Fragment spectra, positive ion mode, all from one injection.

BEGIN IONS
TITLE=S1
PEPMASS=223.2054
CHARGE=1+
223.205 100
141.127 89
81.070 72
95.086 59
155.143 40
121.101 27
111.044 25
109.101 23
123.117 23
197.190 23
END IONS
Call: Ion formula C15H27O+; adduct and structure open. Confidence 1.00. RT 5.2 min.
Peaks:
81.070 C6H9+
95.086 C7H11+
109.101 C8H13+
121.101 C9H13+
123.117 C9H15+
141.127 C9H17O+
155.143 C10H19O+
197.190 C13H25O+
223.205 C15H27O+ precursor

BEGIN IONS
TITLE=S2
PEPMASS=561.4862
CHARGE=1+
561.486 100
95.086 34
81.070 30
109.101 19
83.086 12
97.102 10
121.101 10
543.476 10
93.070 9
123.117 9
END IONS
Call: Ion formula C36H65O4+; adduct and structure open. Class: Fatty Acyls. Confidence 1.00. RT 5.4 min.
Peaks:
81.070 C6H9+
83.086 C6H11+
93.070 C7H9+
95.086 C7H11+
97.102 C7H13+
109.101 C8H13+
121.101 C9H13+
123.117 C9H15+
543.476 C36H63O3+
561.486 C36H65O4+ precursor

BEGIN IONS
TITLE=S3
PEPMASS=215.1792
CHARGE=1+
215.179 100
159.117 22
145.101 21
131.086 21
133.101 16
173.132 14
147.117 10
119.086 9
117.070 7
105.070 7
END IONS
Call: Ion formula C16H23+; adduct and structure open. Confidence 1.00. RT 5.3 min.
Peaks:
105.070 C8H9+
117.070 C9H9+
119.086 C9H11+
131.086 C10H11+
145.101 C11H13+
147.117 C11H15+
159.117 C12H15+
173.132 C13H17+
215.179 C16H23+ precursor

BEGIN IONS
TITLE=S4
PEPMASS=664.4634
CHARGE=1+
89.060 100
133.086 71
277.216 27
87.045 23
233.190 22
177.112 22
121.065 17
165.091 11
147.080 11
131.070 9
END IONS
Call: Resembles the [M+NH4]+ spectrum of Nonoxynol-9 (CCCCCCCCCc1ccc(OCCOCCOCCOCCOCCOCCOCCOCCOCCO)cc1, m/z 634.4525); the precursor differs by +CH2O. Ion C34H66NO11+, neutral C34H62O11. The formula is firmer than the structure. RT 5.3 min.
Peaks:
87.045 C4H7O2+
89.060 C4H9O2+
121.065 C8H9O+
131.070 C6H11O3+
147.080 C10H11O+
165.091 C10H13O2+
177.112 C8H17O4+
277.216 C18H29O2+

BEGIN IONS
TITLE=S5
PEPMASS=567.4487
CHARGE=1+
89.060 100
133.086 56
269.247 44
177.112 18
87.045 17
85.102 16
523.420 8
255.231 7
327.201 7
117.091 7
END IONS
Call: Ion C30H63O9+, likely [M+H]+ of C30H62O9; structure open. Class: Organooxygen compounds. Confidence 0.95. RT 5.8 min.
Peaks:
85.102 C6H13+
87.045 C4H7O2+
89.060 C4H9O2+
117.091 C6H13O2+
177.112 C8H17O4+
255.231 C16H31O2+
269.247 C17H33O2+
327.201 C14H31O8+
523.420 C28H59O8+
Candidates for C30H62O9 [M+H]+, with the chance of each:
CCCCCCCCCCCCCCOCCOCCOCCOCCOCCOCCOCCOCCO: 50%
other: 50%

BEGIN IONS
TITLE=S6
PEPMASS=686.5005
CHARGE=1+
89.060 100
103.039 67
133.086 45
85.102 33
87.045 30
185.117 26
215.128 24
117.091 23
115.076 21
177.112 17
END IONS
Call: Ion C34H72NO12+, likely [M+NH4]+ of C34H68O12; structure open. Class: Carboxylic acids and derivatives. Confidence 0.90. RT 5.7 min.
Peaks:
85.102 C6H13+
87.045 C4H7O2+
89.060 C4H9O2+
103.039 C4H7O3+
115.076 C6H11O2+
117.091 C6H13O2+
177.112 C8H17O4+
185.117 C10H17O3+
215.128 C11H19O4+
Candidates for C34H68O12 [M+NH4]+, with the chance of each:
CCCCCCCCCCCCCCOCCOCCOCCOCCOCCOCCOCCOCCOCCOCC(=O)O: 43%
other: 57%

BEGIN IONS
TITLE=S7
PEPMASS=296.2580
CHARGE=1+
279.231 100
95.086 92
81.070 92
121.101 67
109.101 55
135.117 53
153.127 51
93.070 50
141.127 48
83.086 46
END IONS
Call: Ion formula C18H34NO2+; adduct and structure open. Confidence 1.00. RT 5.3 min.
Peaks:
81.070 C6H9+
83.086 C6H11+
93.070 C7H9+
95.086 C7H11+
109.101 C8H13+
121.101 C9H13+
135.117 C10H15+
141.127 C9H17O+
153.127 C10H17O+
279.231 C18H31O2+

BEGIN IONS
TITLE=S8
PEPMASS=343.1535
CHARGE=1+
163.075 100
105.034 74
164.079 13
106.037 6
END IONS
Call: Ion formula C20H23O5+; adduct and structure open. Class: Benzene and substituted derivatives. Confidence 1.00. RT 5.3 min.
Peaks:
105.034 C7H5O+
163.075 C10H11O2+

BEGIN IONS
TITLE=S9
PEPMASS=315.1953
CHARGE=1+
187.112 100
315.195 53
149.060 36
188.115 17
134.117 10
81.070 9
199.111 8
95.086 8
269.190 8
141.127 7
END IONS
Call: Tentative: 1,4a-dimethyl-9-oxo-7-propan-2-yl-3,4,10,10a-tetrahydro-2H-phenanthrene-1-carboxylic acid (C20H26O3, [M+H]+), CC(C)c1ccc2c(c1)C(=O)CC1C(C)(C(=O)O)CCCC21C, or a close isomer. Belongs to Prenol lipids. RT 5.2 min.
Peaks:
187.112 C13H15O+
199.111 C14H15O+
269.190 C19H25O+
315.195 C20H27O3+ precursor

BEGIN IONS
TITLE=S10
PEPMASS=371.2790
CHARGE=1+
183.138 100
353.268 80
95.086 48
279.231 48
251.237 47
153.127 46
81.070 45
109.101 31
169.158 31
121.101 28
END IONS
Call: Ion C21H39O5+, likely [M+H]+ of C21H38O5; structure open. Confidence 0.87. RT 5.3 min.
Peaks:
81.070 C6H9+
95.086 C7H11+
109.101 C8H13+
121.101 C9H13+
153.127 C10H17O+
169.158 C11H21O+
183.138 C11H19O2+
251.237 C17H31O+
279.231 C18H31O2+
353.268 C21H37O4+

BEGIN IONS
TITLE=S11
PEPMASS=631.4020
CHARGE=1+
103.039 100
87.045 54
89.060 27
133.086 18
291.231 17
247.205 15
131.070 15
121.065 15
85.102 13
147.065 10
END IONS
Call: Ion formula C33H59O11+; adduct and structure open. Confidence 0.99. RT 5.4 min.
Peaks:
85.102 C6H13+
87.045 C4H7O2+
89.060 C4H9O2+
103.039 C4H7O3+
121.065 C8H9O+
131.070 C6H11O3+
147.065 C6H11O4+
247.205 C17H27O+
291.231 C19H31O2+

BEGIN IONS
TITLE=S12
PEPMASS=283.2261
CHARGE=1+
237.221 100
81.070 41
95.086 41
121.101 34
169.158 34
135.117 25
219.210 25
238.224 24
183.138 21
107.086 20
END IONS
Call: Ion formula C17H31O3+; adduct and structure open. Confidence 0.99. RT 5.3 min.
Peaks:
81.070 C6H9+
95.086 C7H11+
107.086 C8H11+
121.101 C9H13+
135.117 C10H15+
169.158 C11H21O+
183.138 C11H19O2+
219.210 C16H27+
237.221 C16H29O+

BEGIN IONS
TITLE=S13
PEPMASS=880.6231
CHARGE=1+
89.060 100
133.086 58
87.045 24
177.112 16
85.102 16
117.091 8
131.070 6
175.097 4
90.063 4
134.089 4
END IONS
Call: Ion C42H90NO17+, likely [M+NH4]+ of C42H86O17; structure open. Class: Organooxygen compounds. Confidence 0.95. RT 5.2 min.
Peaks:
85.102 C6H13+
87.045 C4H7O2+
89.060 C4H9O2+
117.091 C6H13O2+
131.070 C6H11O3+
175.097 C8H15O4+
177.112 C8H17O4+
Candidates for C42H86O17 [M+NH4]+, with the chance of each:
CCCCCCCCCCOCCOCCOCCOCCOCCOCCOCCOCCOCCOCCOCCOCCOCCOCCOCCOCCO: 30%
other: 70%

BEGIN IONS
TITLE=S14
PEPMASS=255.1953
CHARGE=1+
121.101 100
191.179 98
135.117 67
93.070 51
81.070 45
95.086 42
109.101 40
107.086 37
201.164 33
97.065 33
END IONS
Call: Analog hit: Brassylic acid | O=C(O)CCCCCCCCCCCC(=O)O | [M+H-H2O]+ | delta +28.0313 | +C2H4. Ion formula C15H27O3+. Probably C2H4 more (chain two carbons longer, or two methyls); the site is not known. The formula is firmer than the structure. RT 5.1 min.
Peaks:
81.070 C6H9+
93.070 C7H9+
95.086 C7H11+
97.065 C6H9O+
107.086 C8H11+
109.101 C8H13+
121.101 C9H13+
135.117 C10H15+
191.179 C14H23+
201.164 C15H21+

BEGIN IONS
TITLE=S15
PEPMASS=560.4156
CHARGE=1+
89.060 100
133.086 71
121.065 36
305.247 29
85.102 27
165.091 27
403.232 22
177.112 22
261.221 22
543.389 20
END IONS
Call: Ion C30H58NO8+, likely [M+NH4]+ of C30H54O8; structure open. Confidence 0.99. RT 5.5 min.
Peaks:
85.102 C6H13+
121.065 C8H9O+
165.091 C10H13O2+
261.221 C18H29O+
305.247 C20H33O2+
403.232 C20H35O8+
543.389 C30H55O8+

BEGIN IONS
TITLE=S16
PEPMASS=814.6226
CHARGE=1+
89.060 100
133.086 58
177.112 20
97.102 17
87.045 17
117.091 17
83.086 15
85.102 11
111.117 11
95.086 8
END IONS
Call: Ion C42H88NO13+, likely [M+NH4]+ of C42H84O13; structure open. Class: Organooxygen compounds. Confidence 0.96. RT 6.0 min.
Peaks:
83.086 C6H11+
85.102 C6H13+
87.045 C4H7O2+
89.060 C4H9O2+
95.086 C7H11+
97.102 C7H13+
111.117 C8H15+
117.091 C6H13O2+
177.112 C8H17O4+
Candidates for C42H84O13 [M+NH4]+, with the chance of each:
CCCCCCCCC=CCCCCCCCCOCCOCCOCCOCCOCCOCCOCCOCCOCCOCCOCCOCCO (in silico): 14%
other: 86%

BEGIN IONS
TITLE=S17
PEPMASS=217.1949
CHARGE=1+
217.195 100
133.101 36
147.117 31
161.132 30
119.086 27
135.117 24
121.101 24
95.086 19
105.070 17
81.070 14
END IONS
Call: Ion formula C16H25+; adduct and structure open. Confidence 1.00. RT 5.2 min.
Peaks:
81.070 C6H9+
95.086 C7H11+
105.070 C8H9+
119.086 C9H11+
121.101 C9H13+
135.117 C10H15+
147.117 C11H15+
161.132 C12H17+
217.195 C16H25+ precursor

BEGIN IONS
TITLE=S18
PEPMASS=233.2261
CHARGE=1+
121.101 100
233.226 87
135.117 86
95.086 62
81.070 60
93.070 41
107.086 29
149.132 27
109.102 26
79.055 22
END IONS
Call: Ion formula C17H29+; adduct and structure open. Confidence 1.00. RT 5.5 min.
Peaks:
79.055 C6H7+
81.070 C6H9+
93.070 C7H9+
95.086 C7H11+
107.086 C8H11+
109.102 C8H13+
121.101 C9H13+
135.117 C10H15+
149.132 C11H17+
233.226 C17H29+ precursor

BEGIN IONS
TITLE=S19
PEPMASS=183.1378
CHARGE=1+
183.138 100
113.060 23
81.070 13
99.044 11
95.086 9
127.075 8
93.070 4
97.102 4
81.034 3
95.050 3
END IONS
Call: Ion formula C11H19O2+; adduct and structure open. Confidence 1.00. RT 5.4 min.
Peaks:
81.034 C5H5O+
81.070 C6H9+
93.070 C7H9+
95.050 C6H7O+
95.086 C7H11+
97.102 C7H13+
99.044 C5H7O2+
113.060 C6H9O2+
127.075 C7H11O2+
183.138 C11H19O2+ precursor

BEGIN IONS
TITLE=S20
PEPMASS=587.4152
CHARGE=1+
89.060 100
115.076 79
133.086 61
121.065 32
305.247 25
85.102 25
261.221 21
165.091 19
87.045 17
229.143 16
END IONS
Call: Ion C32H59O9+, likely [M+H]+ of C32H58O9; structure open. Confidence 0.93. RT 5.5 min.
Peaks:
85.102 C6H13+
87.045 C4H7O2+
115.076 C6H11O2+
121.065 C8H9O+
165.091 C10H13O2+
229.143 C12H21O4+
261.221 C18H29O+
305.247 C20H33O2+
Candidates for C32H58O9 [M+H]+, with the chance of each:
CCCCCCCCCCc1ccc(OCCOCCOCCOCCOCCOCCOCCOCCO)cc1 (in silico): 13%
other: 87%

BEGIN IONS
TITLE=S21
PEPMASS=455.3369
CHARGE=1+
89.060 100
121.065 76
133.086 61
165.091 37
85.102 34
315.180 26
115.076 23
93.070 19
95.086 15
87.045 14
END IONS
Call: Ion C26H47O6+, likely [M+H]+ of C26H46O6; structure open. Confidence 0.94. RT 5.6 min.
Peaks:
85.102 C6H13+
87.045 C4H7O2+
93.070 C7H9+
95.086 C7H11+
115.076 C6H11O2+
121.065 C8H9O+
165.091 C10H13O2+
315.180 C16H27O6+

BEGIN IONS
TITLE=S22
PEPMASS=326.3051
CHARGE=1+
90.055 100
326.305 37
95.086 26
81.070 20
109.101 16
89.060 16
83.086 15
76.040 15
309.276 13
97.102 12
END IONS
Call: Ion formula C20H40NO2+; adduct and structure open. Confidence 1.00. RT 5.7 min.
Peaks:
76.040 C2H6NO2+
81.070 C6H9+
83.086 C6H11+
90.055 C3H8NO2+
95.086 C7H11+
97.102 C7H13+
109.101 C8H13+
326.305 C20H40NO2+ precursor

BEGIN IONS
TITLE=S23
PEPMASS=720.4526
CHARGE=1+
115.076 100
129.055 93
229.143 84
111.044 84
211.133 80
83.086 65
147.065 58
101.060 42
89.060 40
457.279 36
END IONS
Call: Ion C36H66NO13+, likely [M+NH4]+ of C36H62O13; structure open. Confidence 0.93. RT 5.2 min.
Peaks:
83.086 C6H11+
89.060 C4H9O2+
101.060 C5H9O2+
111.044 C6H7O2+
115.076 C6H11O2+
129.055 C6H9O3+
147.065 C6H11O4+
211.133 C12H19O3+
229.143 C12H21O4+
457.279 C24H41O8+
Candidates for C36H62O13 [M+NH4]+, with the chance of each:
O=C(O)CCCCC(=O)OCCCCCCOC(=O)CCCCC(=O)OCCCCCCOC(=O)CCCCC(=O)OCCCCCCO (in silico): 12%
other: 88%

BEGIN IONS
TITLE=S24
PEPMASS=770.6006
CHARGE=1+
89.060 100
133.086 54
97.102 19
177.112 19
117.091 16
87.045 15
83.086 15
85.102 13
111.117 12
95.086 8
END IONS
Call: Ion C40H84NO12+, likely [M+NH4]+ of C40H80O12; structure open. Class: Organooxygen compounds. Confidence 0.98. RT 6.0 min.
Peaks:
83.086 C6H11+
85.102 C6H13+
87.045 C4H7O2+
89.060 C4H9O2+
95.086 C7H11+
97.102 C7H13+
111.117 C8H15+
117.091 C6H13O2+
177.112 C8H17O4+
Candidates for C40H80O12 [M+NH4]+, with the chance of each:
CCCCCCCCC=CCCCCCCCCOCCOCCOCCOCCOCCOCCOCCOCCOCCOCCOCCO (in silico): 20%
other: 80%

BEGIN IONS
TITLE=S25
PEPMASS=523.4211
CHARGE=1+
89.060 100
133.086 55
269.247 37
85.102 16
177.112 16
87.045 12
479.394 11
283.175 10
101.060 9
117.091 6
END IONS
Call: Ion C28H59O8+, likely [M+H]+ of C28H58O8; structure open. Class: Organooxygen compounds. Confidence 0.90. RT 5.8 min.
Peaks:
85.102 C6H13+
87.045 C4H7O2+
101.060 C5H9O2+
117.091 C6H13O2+
269.247 C17H33O2+
283.175 C12H27O7+
479.394 C26H55O7+
Candidates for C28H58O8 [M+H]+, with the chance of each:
CCCCCCCCCCCCCCOCCOCCOCCOCCOCCOCCOCCO: 6%
CCCCCCCCCCCCOCC(C)OCC(C)OCCOCCOCCOCCOCCO: 5%
other: 89%

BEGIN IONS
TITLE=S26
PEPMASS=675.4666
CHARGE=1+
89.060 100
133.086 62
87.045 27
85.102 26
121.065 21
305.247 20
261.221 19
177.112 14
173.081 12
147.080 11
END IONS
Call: Ion formula C36H67O11+; adduct and structure open. Confidence 0.99. RT 5.5 min.
Peaks:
85.102 C6H13+
87.045 C4H7O2+
89.060 C4H9O2+
121.065 C8H9O+
147.080 C10H11O+
173.081 C8H13O4+
177.112 C8H17O4+
261.221 C18H29O+
305.247 C20H33O2+

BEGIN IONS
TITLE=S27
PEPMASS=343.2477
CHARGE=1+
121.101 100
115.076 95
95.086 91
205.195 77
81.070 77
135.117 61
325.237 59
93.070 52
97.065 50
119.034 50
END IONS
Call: Ion C19H35O5+, likely [M+H]+ of C19H34O5; structure open. Confidence 0.72. RT 5.1 min.
Peaks:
81.070 C6H9+
93.070 C7H9+
95.086 C7H11+
97.065 C6H9O+
115.076 C6H11O2+
119.034 C4H7O4+
121.101 C9H13+
135.117 C10H15+
205.195 C15H25+
325.237 C19H33O4+

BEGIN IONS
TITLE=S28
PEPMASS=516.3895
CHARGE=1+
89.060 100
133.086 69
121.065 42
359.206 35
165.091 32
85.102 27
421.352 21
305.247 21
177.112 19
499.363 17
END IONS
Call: Ion formula C28H54NO7+; adduct and structure open. Confidence 1.00. RT 5.6 min.
Peaks:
85.102 C6H13+
121.065 C8H9O+
165.091 C10H13O2+
359.206 C18H31O7+
421.352 C23H49O6+
499.363 C28H51O7+

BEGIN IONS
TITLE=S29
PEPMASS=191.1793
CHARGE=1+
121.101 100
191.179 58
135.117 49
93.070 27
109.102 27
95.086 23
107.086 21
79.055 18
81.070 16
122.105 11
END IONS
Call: Ion formula C14H23+; adduct and structure open. Confidence 1.00. RT 5.1 min.
Peaks:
79.055 C6H7+
81.070 C6H9+
93.070 C7H9+
95.086 C7H11+
107.086 C8H11+
109.102 C8H13+
121.101 C9H13+
135.117 C10H15+
191.179 C14H23+ precursor

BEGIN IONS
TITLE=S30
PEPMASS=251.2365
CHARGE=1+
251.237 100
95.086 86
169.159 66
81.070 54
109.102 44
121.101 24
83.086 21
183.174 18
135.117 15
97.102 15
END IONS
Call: Ion formula C17H31O+; adduct and structure open. Confidence 0.99. RT 5.4 min.
Peaks:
81.070 C6H9+
83.086 C6H11+
95.086 C7H11+
97.102 C7H13+
109.102 C8H13+
121.101 C9H13+
135.117 C10H15+
169.159 C11H21O+
183.174 C12H23O+
251.237 C17H31O+ precursor

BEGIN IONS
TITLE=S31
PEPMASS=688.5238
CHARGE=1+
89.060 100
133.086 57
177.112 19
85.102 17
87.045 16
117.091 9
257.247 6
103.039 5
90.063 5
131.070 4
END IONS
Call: Ion C34H74NO12+, likely [M+NH4]+ of C34H70O12; structure open. Class: Organooxygen compounds. Confidence 0.97. RT 5.5 min.
Peaks:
85.102 C6H13+
87.045 C4H7O2+
89.060 C4H9O2+
103.039 C4H7O3+
117.091 C6H13O2+
131.070 C6H11O3+
177.112 C8H17O4+
257.247 C16H33O2+
Candidates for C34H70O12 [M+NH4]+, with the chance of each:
CCCCCCCCCCCCOCCOCCOCCOCCOCCOCCOCCOCCOCCOCCOCCO: 46%
CCCCCCCCCCOCC(C)OCC(C)OCCOCCOCCOCCOCCOCCOCCOCCOCCO (in silico): 6%
other: 48%

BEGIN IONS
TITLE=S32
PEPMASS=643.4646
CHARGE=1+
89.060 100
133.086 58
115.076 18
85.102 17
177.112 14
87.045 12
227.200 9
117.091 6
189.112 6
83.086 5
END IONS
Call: Ion formula C32H67O12+; adduct and structure open. Class: Organooxygen compounds. Confidence 0.98. RT 5.2 min.
Peaks:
83.086 C6H11+
85.102 C6H13+
87.045 C4H7O2+
89.060 C4H9O2+
115.076 C6H11O2+
117.091 C6H13O2+
177.112 C8H17O4+
189.112 C9H17O4+
227.200 C14H27O2+

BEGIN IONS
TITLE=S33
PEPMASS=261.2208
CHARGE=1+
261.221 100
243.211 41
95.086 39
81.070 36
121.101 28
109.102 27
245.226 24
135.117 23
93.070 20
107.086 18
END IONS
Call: Ion formula C18H29O+; adduct and structure open. Class: Fatty Acyls. Confidence 1.00. RT 5.5 min.
Peaks:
81.070 C6H9+
93.070 C7H9+
95.086 C7H11+
107.086 C8H11+
109.102 C8H13+
121.101 C9H13+
135.117 C10H15+
243.211 C18H27+
261.221 C18H29O+ precursor

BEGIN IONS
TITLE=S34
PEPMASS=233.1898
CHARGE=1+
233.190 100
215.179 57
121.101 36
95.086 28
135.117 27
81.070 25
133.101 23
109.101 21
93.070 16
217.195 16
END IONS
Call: Ion formula C16H25O+; adduct and structure open. Confidence 1.00. RT 5.3 min.
Peaks:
81.070 C6H9+
93.070 C7H9+
95.086 C7H11+
109.101 C8H13+
121.101 C9H13+
135.117 C10H15+
215.179 C16H23+
233.190 C16H25O+ precursor

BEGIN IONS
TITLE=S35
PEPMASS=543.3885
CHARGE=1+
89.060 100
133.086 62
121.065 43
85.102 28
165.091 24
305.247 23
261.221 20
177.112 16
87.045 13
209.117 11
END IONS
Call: Ion C30H55O8+, likely [M+H]+ of C30H54O8; structure open. Confidence 0.97. RT 5.5 min.
Peaks:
85.102 C6H13+
87.045 C4H7O2+
121.065 C8H9O+
165.091 C10H13O2+
209.117 C12H17O3+
261.221 C18H29O+
305.247 C20H33O2+
Candidates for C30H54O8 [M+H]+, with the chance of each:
CCCCCCCCCCc1ccc(OCCOCCOCCOCCOCCOCCOCCO)cc1 (in silico): 14%
other: 86%

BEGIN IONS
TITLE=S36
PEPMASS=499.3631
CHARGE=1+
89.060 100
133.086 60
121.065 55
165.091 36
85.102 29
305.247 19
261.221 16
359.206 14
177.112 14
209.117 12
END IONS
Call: Ion C28H51O7+, likely [M+H]+ of C28H50O7; structure open. Confidence 0.98. RT 5.6 min.
Peaks:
85.102 C6H13+
121.065 C8H9O+
165.091 C10H13O2+
209.117 C12H17O3+
261.221 C18H29O+
305.247 C20H33O2+
359.206 C18H31O7+
Candidates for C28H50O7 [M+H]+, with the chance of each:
CCCCCCCCCCc1ccc(OCCOCCOCCOCCOCCOCCO)cc1: 43%
other: 57%

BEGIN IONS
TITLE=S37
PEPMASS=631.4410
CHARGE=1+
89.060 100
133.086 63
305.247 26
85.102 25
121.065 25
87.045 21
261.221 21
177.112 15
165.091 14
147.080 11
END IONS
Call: Ion formula C34H63O10+; adduct and structure open. Confidence 0.97. RT 5.5 min.
Peaks:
85.102 C6H13+
87.045 C4H7O2+
121.065 C8H9O+
147.080 C10H11O+
165.091 C10H13O2+
261.221 C18H29O+
305.247 C20H33O2+

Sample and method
Listed for the study as a whole: Homo sapiens, environmental samples
MS platform: Orbitrap (Q-Exactive)
Preparation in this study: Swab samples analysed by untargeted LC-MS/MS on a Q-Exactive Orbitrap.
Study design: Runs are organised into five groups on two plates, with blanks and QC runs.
Material: swab
